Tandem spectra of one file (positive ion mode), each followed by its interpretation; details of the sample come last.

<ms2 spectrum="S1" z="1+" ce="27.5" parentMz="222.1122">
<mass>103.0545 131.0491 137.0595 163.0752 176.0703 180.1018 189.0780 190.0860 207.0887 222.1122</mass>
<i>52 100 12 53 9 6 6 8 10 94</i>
<annotation>"C8H7+" "C9H7O+" "C8H9O2+" "C10H11O2+" "C10H10NO2+" "C10H14NO2+" "" "C11H12NO2+" "C11H13NO3+•" "C12H16NO3+ (precursor)"</annotation>
</ms2>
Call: The ion is C12H16NO3+. Estimated probability 0.99.

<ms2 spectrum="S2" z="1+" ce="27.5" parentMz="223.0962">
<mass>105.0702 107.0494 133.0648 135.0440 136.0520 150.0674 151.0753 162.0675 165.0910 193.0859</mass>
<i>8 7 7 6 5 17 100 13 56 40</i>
<annotation>"C8H9+" "C7H7O+" "C9H9O+" "C8H7O2+" "" "C9H10O2+•" "C9H11O2+" "C10H10O2+•" "C10H13O2+" "C11H13O3+"</annotation>
</ms2>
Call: The ion is C12H15O4+. Estimated probability 0.99.
Chance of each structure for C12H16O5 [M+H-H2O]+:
COc1ccc(CCC(=O)OCO)cc1OC (in silico) 0.13
something else 0.87

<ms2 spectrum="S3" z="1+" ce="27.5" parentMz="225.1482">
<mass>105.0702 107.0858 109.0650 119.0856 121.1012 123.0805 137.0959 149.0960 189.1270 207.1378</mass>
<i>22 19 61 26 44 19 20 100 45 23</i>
<annotation>"C8H9+" "C8H11+" "C7H9O+" "C9H11+" "C9H13+" "C8H11O+" "C9H13O+" "C10H13O+" "C13H17O+" "C13H19O2+"</annotation>
</ms2>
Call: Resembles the [M+H-2H2O]+ spectrum of FA 18:2;O3 (m/z 293.2111); the precursor differs by -C5H8. (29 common, 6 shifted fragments) That gives C13H21O3+. The link is tentative.

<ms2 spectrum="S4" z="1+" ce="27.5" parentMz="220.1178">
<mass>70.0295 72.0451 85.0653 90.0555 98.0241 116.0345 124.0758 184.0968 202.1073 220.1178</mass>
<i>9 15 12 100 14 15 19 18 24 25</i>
<annotation>"C3H4NO+" "C3H6NO+" "C5H9O+" "C3H8NO2+" "C4H4NO2+" "C4H6NO3+ from *C(=O)NCCC(=O)O" "C7H10NO+" "C9H14NO3+" "C9H16NO4+" "C9H18NO5+ (precursor)"</annotation>
</ms2>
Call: Neutral formula C9H17NO5 ([M+H]+); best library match pantothenic acid, SMILES CC(C)(CO)C(O)C(=O)NCCC(=O)O. Belongs to Organic oxygen compounds / Organooxygen compounds.

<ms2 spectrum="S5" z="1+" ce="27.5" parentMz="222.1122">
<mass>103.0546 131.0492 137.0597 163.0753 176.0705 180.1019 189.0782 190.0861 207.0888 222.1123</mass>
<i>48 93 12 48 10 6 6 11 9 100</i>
<annotation>"C8H7+" "C9H7O+" "C8H9O2+" "C10H11O2+" "C10H10NO2+" "C10H14NO2+" "" "C11H12NO2+" "" "C12H16NO3+ (precursor)"</annotation>
</ms2>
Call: The ion is C12H16NO3+. Estimated probability 0.99.
Chance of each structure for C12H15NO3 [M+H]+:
N-[3-(4-hydroxy-3-methoxyphenyl)prop-2-enyl]acetamide, COc1cc(C=CCNC(C)=O)ccc1O 0.28
something else 0.72

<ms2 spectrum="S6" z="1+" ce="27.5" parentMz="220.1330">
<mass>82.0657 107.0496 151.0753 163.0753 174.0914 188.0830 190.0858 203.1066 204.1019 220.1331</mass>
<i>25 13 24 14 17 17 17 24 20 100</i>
<annotation>"C5H8N+" "C7H7O+" "C9H11O2+" "C10H11O2+" "C11H12NO+" "C12H12O2+•" "C11H12NO2+" "C13H15O2+" "C12H14NO2+" "C13H18NO2+ (precursor)"</annotation>
</ms2>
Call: Best ion formula, uncertain: C13H18NO2+. Estimated probability 0.89.

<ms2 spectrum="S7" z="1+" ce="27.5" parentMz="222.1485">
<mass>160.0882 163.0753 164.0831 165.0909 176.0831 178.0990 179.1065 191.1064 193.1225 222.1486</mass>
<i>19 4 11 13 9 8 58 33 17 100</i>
<annotation>"C11H12O+•" "C10H11O2+" "C10H12O2+•" "C10H13O2+" "C11H12O2+•" "C11H14O2+•" "C11H15O2+" "C12H15O2+" "C12H17O2+" "C13H20NO2+ (precursor)"</annotation>
</ms2>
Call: The ion is C13H20NO2+. Likely class: Tetrahydroisoquinolines. Estimated probability 1.00.

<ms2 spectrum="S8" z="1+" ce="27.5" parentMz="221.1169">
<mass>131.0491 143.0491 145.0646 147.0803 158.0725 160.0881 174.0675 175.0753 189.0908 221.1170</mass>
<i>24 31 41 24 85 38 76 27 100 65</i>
<annotation>"C9H7O+" "C10H7O+" "C10H9O+" "C10H11O+" "C11H10O+•" "C11H12O+•" "C11H10O2+•" "C11H11O2+" "C12H13O2+" "C13H17O3+ (precursor)"</annotation>
</ms2>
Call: The ion is C13H17O3+. Estimated probability 1.00.

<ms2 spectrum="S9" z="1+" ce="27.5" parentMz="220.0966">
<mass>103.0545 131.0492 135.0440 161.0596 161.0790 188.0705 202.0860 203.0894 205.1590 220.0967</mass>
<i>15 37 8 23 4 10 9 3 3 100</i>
<annotation>"C8H7+" "C9H7O+" "C8H7O2+" "C10H9O2+" "" "C11H10NO2+" "C12H12NO2+" "" "" "C12H14NO3+ (precursor)"</annotation>
</ms2>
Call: The ion is C12H14NO3+. Estimated probability 0.90.

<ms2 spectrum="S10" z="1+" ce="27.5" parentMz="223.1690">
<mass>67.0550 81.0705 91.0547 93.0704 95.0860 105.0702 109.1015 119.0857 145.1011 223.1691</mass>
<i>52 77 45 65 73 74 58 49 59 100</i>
<annotation>"C5H7+" "C6H9+" "C7H7+" "C7H9+" "C7H11+" "C8H9+" "C8H13+" "C9H11+" "C11H13+" "C14H23O2+ (precursor)"</annotation>
</ms2>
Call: The ion is C14H23O2+. Estimated probability 1.00.

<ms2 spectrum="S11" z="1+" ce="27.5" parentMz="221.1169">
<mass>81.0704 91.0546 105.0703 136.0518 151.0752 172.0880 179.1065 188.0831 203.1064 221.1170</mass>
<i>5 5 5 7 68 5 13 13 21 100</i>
<annotation>"C6H9+" "C7H7+" "C8H9+" "C8H8O2+•" "C9H11O2+" "" "C11H15O2+" "C12H12O2+•" "C13H15O2+" "C13H17O3+ (precursor)"</annotation>
</ms2>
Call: The ion is C13H17O3+. Estimated probability 1.00.

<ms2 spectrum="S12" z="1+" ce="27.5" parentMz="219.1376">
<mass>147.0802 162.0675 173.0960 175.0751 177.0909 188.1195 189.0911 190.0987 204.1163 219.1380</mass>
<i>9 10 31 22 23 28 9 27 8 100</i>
<annotation>"C10H11O+" "C10H10O2+•" "C12H13O+" "C11H11O2+" "C11H13O2+" "C13H16O+•" "C12H13O2+" "C12H14O2+•" "" "C14H19O2+ (precursor)"</annotation>
</ms2>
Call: The ion is C14H19O2+. Estimated probability 1.00.

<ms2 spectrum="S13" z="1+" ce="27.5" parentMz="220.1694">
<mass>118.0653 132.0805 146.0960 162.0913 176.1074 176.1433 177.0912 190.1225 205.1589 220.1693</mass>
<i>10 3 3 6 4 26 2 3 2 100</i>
<annotation>"C8H8N+" "C9H10N+" "C10H12N+" "C10H12NO+" "C11H14NO+" "C12H18N+" "" "C12H16NO+" "" "C14H22NO+ (precursor)"</annotation>
</ms2>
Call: Ion C14H22NO+, likely [M+H]+ of C14H21NO; structure open. Estimated probability 0.97.
Chance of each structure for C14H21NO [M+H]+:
4-(4-butylphenyl)morpholine, CCCCc1ccc(N2CCOCC2)cc1 0.14
4-[4-(2-methylpropyl)phenyl]morpholine, CC(C)Cc1ccc(N2CCOCC2)cc1 0.05
4-[3-(2-methylpropyl)phenyl]morpholine, CC(C)Cc1cccc(N2CCOCC2)c1 0.04
something else 0.77

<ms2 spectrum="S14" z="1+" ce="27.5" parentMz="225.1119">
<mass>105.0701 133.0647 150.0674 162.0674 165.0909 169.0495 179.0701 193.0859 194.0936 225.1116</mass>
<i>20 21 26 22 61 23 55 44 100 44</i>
<annotation>"C8H9+" "C9H9O+" "C9H10O2+•" "C10H10O2+•" "C10H13O2+" "C8H9O4+" "C10H11O3+" "C11H13O3+" "C11H14O3+•" "C12H17O4+ (precursor)"</annotation>
</ms2>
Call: Ion C12H17O4+, likely [M+H]+ of C12H16O4; structure open. Estimated probability 0.84.
Chance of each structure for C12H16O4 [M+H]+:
2,3,6-trimethoxy-5-[(E)-prop-1-enyl]phenol, CC=Cc1cc(OC)c(OC)c(O)c1OC 0.05
2,3,4-trimethoxy-5-[(E)-prop-1-enyl]phenol, CC=Cc1cc(O)c(OC)c(OC)c1OC (in silico) 0.04
CC=Cc1c(O)cc(OC)c(OC)c1OC (in silico) 0.03
something else 0.88

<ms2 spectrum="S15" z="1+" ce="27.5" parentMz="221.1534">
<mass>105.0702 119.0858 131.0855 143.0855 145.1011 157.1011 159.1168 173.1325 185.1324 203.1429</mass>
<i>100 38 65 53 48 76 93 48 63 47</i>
<annotation>"C8H9+" "C9H11+" "C10H11+" "C11H11+" "C11H13+" "C12H13+" "C12H15+" "C13H17+" "C14H17+" "C14H19O+"</annotation>
</ms2>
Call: The ion is C14H21O2+. Estimated probability 0.99.

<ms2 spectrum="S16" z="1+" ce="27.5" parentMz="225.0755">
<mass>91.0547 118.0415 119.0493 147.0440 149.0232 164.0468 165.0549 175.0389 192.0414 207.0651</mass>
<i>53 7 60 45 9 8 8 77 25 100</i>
<annotation>"C7H7+ benzyl/tropylium" "" "C8H7O+" "C9H7O2+ coumaroyl acylium" "C8H5O3+" "" "" "C10H7O3+" "C10H8O4+•" "C11H11O4+"</annotation>
</ms2>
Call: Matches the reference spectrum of Sinapic acid. Formula C11H12O5, ion [M+H]+, structure C(=CC(=O)O)c1cc(OC)c(O)c(OC)c1. Belongs to Phenylpropanoids and polyketides / Cinnamic acids and derivatives.

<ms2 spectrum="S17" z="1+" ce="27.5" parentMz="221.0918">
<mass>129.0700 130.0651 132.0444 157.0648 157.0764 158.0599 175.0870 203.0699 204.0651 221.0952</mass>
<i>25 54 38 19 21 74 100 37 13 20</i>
<annotation>"C10H9+" "C9H8N+" "C8H6NO+" "" "C10H9N2+" "C10H8NO+" "C10H11N2O+" "" "C11H10NO3+" ""</annotation>
</ms2>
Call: Ion C11H13N2O3+, likely [M+H]+ of C11H12N2O3; structure open. Estimated probability 0.90.
Chance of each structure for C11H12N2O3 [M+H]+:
Oxindolylalanine, NC(CC1C(=O)Nc2ccccc21)C(=O)O 0.47
O=C(O)C1CC2c3ccccc3NOC2N1 0.07
O=C(O)C1CC2(O)c3ccccc3NC2N1 0.04
O=C(O)C1NC2Nc3ccccc3C2C1O 0.04
something else 0.38

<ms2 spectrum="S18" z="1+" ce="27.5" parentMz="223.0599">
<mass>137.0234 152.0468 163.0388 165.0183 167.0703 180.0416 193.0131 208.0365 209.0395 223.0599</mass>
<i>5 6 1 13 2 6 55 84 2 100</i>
<annotation>"C7H5O3+" "" "" "C8H5O4+" "" "" "C9H5O5+" "C10H8O5+•" "" "C11H11O5+ (precursor)"</annotation>
</ms2>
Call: Ion C11H11O5+, likely [M+H]+ of C11H10O5; structure open. Estimated probability 0.91.

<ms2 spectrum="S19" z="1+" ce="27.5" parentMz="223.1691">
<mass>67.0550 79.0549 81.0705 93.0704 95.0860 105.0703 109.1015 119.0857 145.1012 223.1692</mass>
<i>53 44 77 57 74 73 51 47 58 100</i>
<annotation>"C5H7+" "C6H7+" "C6H9+" "C7H9+" "C7H11+" "C8H9+" "C8H13+" "C9H11+" "C11H13+" "C14H23O2+ (precursor)"</annotation>
</ms2>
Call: The ion is C14H23O2+. Estimated probability 1.00.

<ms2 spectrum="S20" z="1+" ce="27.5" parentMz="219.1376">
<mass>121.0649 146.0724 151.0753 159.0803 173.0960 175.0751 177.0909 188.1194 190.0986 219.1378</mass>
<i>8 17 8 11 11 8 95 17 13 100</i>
<annotation>"C8H9O+" "C10H10O+•" "C9H11O2+" "C11H11O+" "C12H13O+" "C11H11O2+" "C11H13O2+" "C13H16O+•" "C12H14O2+•" "C14H19O2+ (precursor)"</annotation>
</ms2>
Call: The ion is C14H19O2+. Estimated probability 1.00.

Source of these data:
Species named by the depositors: Cinnamomum camphora
MS platform: Q Exactive
Data set: Reference metabolome of Cinnamomum camphora, several tissues, redundant spectra removed
